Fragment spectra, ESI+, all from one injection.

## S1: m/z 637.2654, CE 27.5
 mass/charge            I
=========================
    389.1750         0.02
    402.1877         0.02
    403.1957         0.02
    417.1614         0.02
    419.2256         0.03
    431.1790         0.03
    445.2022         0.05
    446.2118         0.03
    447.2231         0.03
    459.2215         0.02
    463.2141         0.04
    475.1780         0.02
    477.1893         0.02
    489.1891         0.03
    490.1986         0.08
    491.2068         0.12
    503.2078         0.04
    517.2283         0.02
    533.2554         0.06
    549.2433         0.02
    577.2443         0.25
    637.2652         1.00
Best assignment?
C36H37N4O7+; most likely C36H36N4O7 as [M+H]+. No structure assigned. Confidence 0.93.
Assigned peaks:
389.1750 C25H25O4+
417.1614 C28H21N2O2+
419.2256 C30H29NO+•
431.1790 C34H23+
446.2118 C31H28NO2+ (loss of C5H9N3O5)
463.2141 C29H27N4O2+ (loss of C7H10O5)
475.1780 C29H23N4O3+ (loss of C7H14O4)
489.1891 C27H27N3O6+•
490.1986 C27H28N3O6+ (loss of C9H9NO)
577.2443 C34H33N4O5+ (loss of C2H4O2)
637.2652 C36H37N4O7+ (precursor)
Ranked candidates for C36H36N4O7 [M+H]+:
C=CC1=C(C)C2=NC1=CC1=NC(=CC3=NC4=C(C5=NC(=C2)C(C)C5CCC(=O)OC)C(O)(C(=O)OC)OC(=O)C4=C3C)C(CC)=C1C 0.10
none of these 0.90

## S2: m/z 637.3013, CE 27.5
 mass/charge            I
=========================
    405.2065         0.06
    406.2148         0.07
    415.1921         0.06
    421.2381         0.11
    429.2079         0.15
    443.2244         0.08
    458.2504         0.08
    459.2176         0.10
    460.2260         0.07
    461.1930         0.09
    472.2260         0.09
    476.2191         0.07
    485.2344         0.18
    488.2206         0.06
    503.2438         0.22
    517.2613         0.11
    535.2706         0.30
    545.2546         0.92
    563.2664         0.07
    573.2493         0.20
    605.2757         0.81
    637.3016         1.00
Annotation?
C37H41N4O6+; most likely C37H40N4O6 as [M+H]+. No structure assigned. Class: Tetrapyrroles and derivatives. Confidence 0.97.
Assigned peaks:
405.2065 C26H29O4+
415.1921 C28H23N4+
429.2079 C29H25N4+
443.2244 C30H27N4+ (loss of C7H14O6)
476.2191 C27H30N3O5+ (loss of C10H11NO)
485.2344 C32H29N4O+ (loss of C5H12O5)
517.2613 C33H33N4O2+ (loss of C4H8O4)
535.2706 C33H35N4O3+ (loss of C4H6O3)
545.2546 C34H33N4O3+ (loss of C3H8O3)
563.2664 C34H35N4O4+ (loss of C3H6O2)
573.2493 C35H33N4O4+ (loss of C2H8O2)
605.2757 C36H37N4O5+ (loss of CH4O)
637.3016 C37H41N4O6+ (precursor)
Ranked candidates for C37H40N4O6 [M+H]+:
C=Cc1c(C)c2cc3[nH]c(cc4nc(c(CC(=O)OC)c5nc(cc1[nH]2)C(C)=C5C(=O)OC)C(CCC(=O)OC)C4C)c(C)c3C=C 0.23
none of these 0.77

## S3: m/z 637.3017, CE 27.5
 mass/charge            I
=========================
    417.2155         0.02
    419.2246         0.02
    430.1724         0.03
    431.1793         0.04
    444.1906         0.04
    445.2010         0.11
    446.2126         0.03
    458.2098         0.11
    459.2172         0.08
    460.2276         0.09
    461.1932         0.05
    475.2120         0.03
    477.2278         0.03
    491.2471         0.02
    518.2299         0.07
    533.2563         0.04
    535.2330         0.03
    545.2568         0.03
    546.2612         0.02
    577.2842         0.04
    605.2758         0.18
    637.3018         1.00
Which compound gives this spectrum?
C37H41N4O6+; most likely C37H40N4O6 as [M+H]+. No structure assigned. Class: Tetrapyrroles and derivatives. Confidence 0.92.
Assigned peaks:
417.2155 C23H31NO6+•
430.1724 C34H22+•
431.1793 C34H23+
445.2010 C28H29O5+ (loss of C9H12N4O)
446.2126 C31H28NO2+ (loss of C6H13N3O4)
460.2276 C32H30NO2+ (loss of C5H11N3O4)
491.2471 C33H33NO3+•
518.2299 C29H32N3O6+ (loss of C8H9N)
533.2563 C33H33N4O3+ (loss of C4H8O3)
535.2330 C32H31N4O4+ (loss of C5H10O2)
546.2612 C31H36N3O6+ (loss of C6H5N)
605.2758 C36H37N4O5+ (loss of CH4O)
637.3018 C37H41N4O6+ (precursor)
Ranked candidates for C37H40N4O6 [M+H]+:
C=CC1=C(C)C2=CC3=NC(=C(CC(=O)OC)C4=NC(=CC5=NC(=CC1=N2)C(C)=C5CC)C(C)=C4C(=O)OC)C(CCC(=O)OC)C3C 0.17
C=Cc1c2[nH]c(c1C)C=C1NC(=C3c4[nH]c(c(C)c4C(=O)C3C(=O)OC)C=c3[nH]c(c(C=O)c3CC)=C2)C(CCC(=O)OCC)C1C 0.09
none of these 0.74

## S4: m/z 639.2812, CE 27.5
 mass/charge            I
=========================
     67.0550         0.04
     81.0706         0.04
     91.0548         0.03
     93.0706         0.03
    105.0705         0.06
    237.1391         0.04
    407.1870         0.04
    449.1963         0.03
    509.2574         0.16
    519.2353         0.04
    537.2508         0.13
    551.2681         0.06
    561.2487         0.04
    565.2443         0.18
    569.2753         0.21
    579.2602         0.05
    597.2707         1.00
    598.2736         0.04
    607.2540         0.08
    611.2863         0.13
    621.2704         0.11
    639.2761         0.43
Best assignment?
Composition C36H39N4O7+; not identified further. Class: Tetrapyrroles and derivatives. Confidence 0.94.
Assigned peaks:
67.0550 C5H7+
105.0705 C8H9+
237.1391 C16H17N2+
509.2574 C33H35NO4+•
537.2508 C32H33N4O4+ (loss of C4H6O3)
561.2487 C34H33N4O4+ (loss of C2H6O3)
565.2443 C33H33N4O5+ (loss of C3H6O2)
569.2753 C33H37N4O5+ (loss of C3H2O2)
579.2602 C34H35N4O5+ (loss of C2H4O2)
597.2707 C34H37N4O6+ (loss of C2H2O)
607.2540 C35H35N4O6+ (loss of CH4O)
611.2863 C35H39N4O6+ (loss of CO)
621.2704 C36H37N4O6+ (loss of H2O)
639.2761 C36H39N4O7+ (precursor)

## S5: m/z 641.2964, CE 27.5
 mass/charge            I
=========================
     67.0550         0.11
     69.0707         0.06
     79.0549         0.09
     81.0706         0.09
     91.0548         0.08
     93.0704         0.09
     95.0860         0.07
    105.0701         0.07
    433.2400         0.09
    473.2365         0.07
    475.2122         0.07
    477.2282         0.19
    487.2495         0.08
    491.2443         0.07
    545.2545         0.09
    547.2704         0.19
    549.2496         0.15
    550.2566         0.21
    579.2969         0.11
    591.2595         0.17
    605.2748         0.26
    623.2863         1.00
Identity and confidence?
C36H41N4O7+; most likely C36H40N4O7 as [M+H]+. No structure assigned. Confidence 0.98.
Assigned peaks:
67.0550 C5H7+
69.0707 C5H9+
79.0549 C6H7+
81.0706 C6H9+
91.0548 C7H7+
93.0704 C7H9+
95.0860 C7H11+
105.0701 C8H9+
433.2400 C29H29N4+
549.2496 C33H33N4O4+ (loss of C3H8O3)
550.2566 C30H36N3O7+ (loss of C6H5N)
579.2969 C35H39N4O4+ (loss of CH2O3)
591.2595 C35H35N4O5+ (loss of CH6O2)
605.2748 C36H37N4O5+ (loss of 2 H2O)
623.2863 C36H39N4O6+ (loss of H2O)

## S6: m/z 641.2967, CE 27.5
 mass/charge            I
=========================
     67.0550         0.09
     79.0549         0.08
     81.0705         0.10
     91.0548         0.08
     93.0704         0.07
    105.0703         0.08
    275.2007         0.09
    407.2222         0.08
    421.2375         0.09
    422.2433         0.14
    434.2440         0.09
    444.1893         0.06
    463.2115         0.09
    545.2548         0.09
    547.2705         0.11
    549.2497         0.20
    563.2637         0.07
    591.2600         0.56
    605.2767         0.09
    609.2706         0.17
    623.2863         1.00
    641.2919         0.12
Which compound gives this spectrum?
C36H41N4O7+; most likely C36H40N4O7 as [M+H]+. No structure assigned. Class: Tetrapyrroles and derivatives. Confidence 0.98.
Assigned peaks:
67.0550 C5H7+
79.0549 C6H7+
81.0705 C6H9+
91.0548 C7H7+
93.0704 C7H9+
105.0703 C8H9+
275.2007 C18H27O2+
407.2222 C26H31O4+
421.2375 C27H33O4+
422.2433 C25H32N3O3+
434.2440 C26H32N3O3+
463.2115 C28H31O6+ (loss of C8H10N4O)
549.2497 C33H33N4O4+ (loss of C3H8O3)
591.2600 C35H35N4O5+ (loss of CH6O2)
605.2767 C36H37N4O5+ (loss of 2 H2O)
609.2706 C35H37N4O6+ (loss of CH4O)
623.2863 C36H39N4O6+ (loss of H2O)
641.2919 C36H41N4O7+ (precursor)

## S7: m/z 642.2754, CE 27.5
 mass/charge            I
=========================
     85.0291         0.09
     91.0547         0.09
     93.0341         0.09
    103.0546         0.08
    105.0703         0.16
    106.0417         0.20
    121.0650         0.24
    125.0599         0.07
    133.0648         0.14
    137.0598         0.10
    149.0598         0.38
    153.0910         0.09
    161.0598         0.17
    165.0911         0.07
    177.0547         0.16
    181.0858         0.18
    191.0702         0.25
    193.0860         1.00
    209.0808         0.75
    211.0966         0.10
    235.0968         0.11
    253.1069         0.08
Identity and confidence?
C30H44NO14+; most likely C30H40O14 as [M+NH4]+. No structure assigned. Confidence 0.99.
Assigned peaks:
85.0291 C4H5O2+
91.0547 C7H7+
93.0341 C6H5O+
103.0546 C8H7+
105.0703 C8H9+
106.0417 C7H6O+•
121.0650 C8H9O+
125.0599 C7H9O2+
133.0648 C9H9O+
137.0598 C8H9O2+
149.0598 C9H9O2+
153.0910 C9H13O2+
161.0598 C10H9O2+
165.0911 C10H13O2+
177.0547 C10H9O3+
181.0858 C10H13O3+
191.0702 C11H11O3+
193.0860 C11H13O3+
209.0808 C11H13O4+
211.0966 C11H15O4+
235.0968 C13H15O4+
253.1069 C13H17O5+

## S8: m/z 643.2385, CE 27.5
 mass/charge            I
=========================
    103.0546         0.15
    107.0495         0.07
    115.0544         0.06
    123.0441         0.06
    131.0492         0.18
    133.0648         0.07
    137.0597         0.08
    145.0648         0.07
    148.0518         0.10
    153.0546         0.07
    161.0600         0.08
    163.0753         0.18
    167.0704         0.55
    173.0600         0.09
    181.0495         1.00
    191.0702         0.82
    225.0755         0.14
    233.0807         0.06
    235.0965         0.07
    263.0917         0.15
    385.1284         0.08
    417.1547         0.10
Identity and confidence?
C33H38O13, seen as [M+H]+. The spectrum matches HDPP-syringaresinol, COc1cc(C(=O)C(CO)Oc2c(OC)cc(C3OCC4C(c5cc(OC)c(O)c(OC)c5)OCC34)cc2OC)cc(OC)c1O (MSI level 2). A positional isomer or stereoisomer could give the same spectrum.
Assigned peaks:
103.0546 C8H7+
107.0495 C7H7O+
123.0441 C7H7O2+
131.0492 C9H7O+
133.0648 C9H9O+
137.0597 C8H9O2+
145.0648 C10H9O+
148.0518 C9H8O2+•
153.0546 C8H9O3+ (*c1cc(OC)c(O)c(OC)c1)
161.0600 C10H9O2+
163.0753 C10H11O2+
167.0704 C9H11O3+
173.0600 C11H9O2+
181.0495 C9H9O4+ (*C(=O)c1cc(OC)c(O)c(OC)c1)
191.0702 C11H11O3+
225.0755 C11H13O5+ (*C(CO)C(=O)c1cc(OC)c(O)c(OC)c1)
233.0807 C13H13O4+
235.0965 C13H15O4+
263.0917 C14H15O5+
385.1284 C21H21O7+
417.1547 C22H25O8+

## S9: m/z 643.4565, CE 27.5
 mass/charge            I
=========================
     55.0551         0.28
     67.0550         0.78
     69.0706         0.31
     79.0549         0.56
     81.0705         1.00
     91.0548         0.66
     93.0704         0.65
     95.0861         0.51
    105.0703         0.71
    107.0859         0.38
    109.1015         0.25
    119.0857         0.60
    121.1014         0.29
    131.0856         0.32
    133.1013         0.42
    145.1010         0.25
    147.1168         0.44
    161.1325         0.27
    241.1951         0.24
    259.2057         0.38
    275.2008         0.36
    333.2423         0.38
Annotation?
Composition C39H63O7+; not identified further. Confidence 0.97.
Assigned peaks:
55.0551 C4H7+
67.0550 C5H7+
69.0706 C5H9+
79.0549 C6H7+
81.0705 C6H9+
91.0548 C7H7+
93.0704 C7H9+
95.0861 C7H11+
105.0703 C8H9+
107.0859 C8H11+
109.1015 C8H13+
119.0857 C9H11+
121.1014 C9H13+
131.0856 C10H11+
133.1013 C10H13+
145.1010 C11H13+
147.1168 C11H15+
161.1325 C12H17+
241.1951 C18H25+
259.2057 C18H27O+
275.2008 C18H27O2+
333.2423 C21H33O3+

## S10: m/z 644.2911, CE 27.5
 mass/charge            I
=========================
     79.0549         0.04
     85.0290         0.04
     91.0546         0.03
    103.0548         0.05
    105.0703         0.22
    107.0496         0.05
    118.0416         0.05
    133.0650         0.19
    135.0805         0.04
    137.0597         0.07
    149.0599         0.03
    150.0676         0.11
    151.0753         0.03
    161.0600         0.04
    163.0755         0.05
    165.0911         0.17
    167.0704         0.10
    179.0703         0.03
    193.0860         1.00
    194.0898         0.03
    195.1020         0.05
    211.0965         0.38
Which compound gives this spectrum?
C30H46NO14+; most likely C30H42O14 as [M+NH4]+. No structure assigned. Confidence 1.00.
Assigned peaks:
79.0549 C6H7+
103.0548 C8H7+
105.0703 C8H9+
107.0496 C7H7O+
133.0650 C9H9O+
135.0805 C9H11O+
137.0597 C8H9O2+
150.0676 C9H10O2+•
163.0755 C10H11O2+
165.0911 C10H13O2+
167.0704 C9H11O3+
193.0860 C11H13O3+
195.1020 C11H15O3+
211.0965 C11H15O4+

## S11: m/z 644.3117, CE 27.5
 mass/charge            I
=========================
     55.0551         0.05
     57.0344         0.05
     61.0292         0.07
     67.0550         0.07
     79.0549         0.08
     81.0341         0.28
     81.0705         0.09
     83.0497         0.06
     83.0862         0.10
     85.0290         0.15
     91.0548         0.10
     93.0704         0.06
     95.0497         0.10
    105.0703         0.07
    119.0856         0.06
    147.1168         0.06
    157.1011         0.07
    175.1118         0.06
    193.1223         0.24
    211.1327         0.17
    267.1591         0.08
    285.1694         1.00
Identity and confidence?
C27H50NO16+; most likely C27H46O16 as [M+NH4]+. No structure assigned. Confidence 0.99.
Assigned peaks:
55.0551 C4H7+
57.0344 C3H5O+
61.0292 C2H5O2+
67.0550 C5H7+
79.0549 C6H7+
81.0341 C5H5O+
81.0705 C6H9+
83.0497 C5H7O+
83.0862 C6H11+
85.0290 C4H5O2+
91.0548 C7H7+
93.0704 C7H9+
95.0497 C6H7O+
105.0703 C8H9+
119.0856 C9H11+
147.1168 C11H15+
157.1011 C12H13+
175.1118 C12H15O+
193.1223 C12H17O2+
211.1327 C12H19O3+
267.1591 C15H23O4+
285.1694 C15H25O5+

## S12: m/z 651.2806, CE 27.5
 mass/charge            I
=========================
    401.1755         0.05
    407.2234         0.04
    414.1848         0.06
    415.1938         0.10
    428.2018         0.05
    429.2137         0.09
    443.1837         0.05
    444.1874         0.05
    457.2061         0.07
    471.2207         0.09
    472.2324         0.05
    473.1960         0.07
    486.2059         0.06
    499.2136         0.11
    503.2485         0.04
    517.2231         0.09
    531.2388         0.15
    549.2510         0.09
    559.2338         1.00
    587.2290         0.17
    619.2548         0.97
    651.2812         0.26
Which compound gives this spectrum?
C37H39N4O7+; most likely C37H38N4O7 as [M+H]+. No structure assigned. Class: Tetrapyrroles and derivatives. Confidence 0.96.
Assigned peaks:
414.1848 C30H24NO+
428.2018 C31H26NO+
429.2137 C22H29N4O5+
473.1960 C29H29O6+ (loss of C8H10N4O)
486.2059 C33H28NO3+ (loss of C4H11N3O4)
549.2510 C33H33N4O4+ (loss of C4H6O3)
559.2338 C34H31N4O4+ (loss of C3H8O3)
587.2290 C35H31N4O5+ (loss of C2H8O2)
619.2548 C36H35N4O6+ (loss of CH4O)
651.2812 C37H39N4O7+ (precursor)
Ranked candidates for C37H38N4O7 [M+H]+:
Petasiphyll A, C=Cc1c(C)c2cc3nc(c4c5[nH]c(cc6nc(cc1[nH]2)C(C=O)=C6CC)c(C)c5C(=O)C4(OC)C(=O)OC)C(CCC(=O)OC)C3C 0.13
C=Cc1c(C)c2cc3nc(c(C(=O)C(=O)OC)c4nc(cc5[nH]c(cc1[nH]2)c(C)c5CC)C(C)=C4C(=O)OC)C(CCC(=O)OC)=C3C (in silico) 0.05
none of these 0.82

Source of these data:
Organism listed for the study: Liriodendron chinense
Instrument: Q Exactive
Title: Reference metabolome of Liriodendron chinense, several tissues, redundant spectra removed
